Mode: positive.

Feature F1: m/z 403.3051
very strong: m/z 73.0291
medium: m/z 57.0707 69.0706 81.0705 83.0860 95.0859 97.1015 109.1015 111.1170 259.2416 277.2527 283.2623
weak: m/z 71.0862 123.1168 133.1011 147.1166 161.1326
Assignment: C22H43O6+; most likely C22H42O6 as [M+H]+. No structure assigned. (p = 0.94). Elutes at 6.6 min.

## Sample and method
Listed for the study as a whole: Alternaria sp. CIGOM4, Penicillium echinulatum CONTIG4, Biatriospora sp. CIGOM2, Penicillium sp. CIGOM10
Acquired on: Q Exactive Plus
Sample: extract: methanol-chloroform 1:1, defatted with hexane; material: fungal solid rice culture extract
Data set: SELECTED DEEP SEA SEDIMENT FUNGI CIGOM 20211012
Keywords: marine fungi, deep-sea sediments, metabolomics
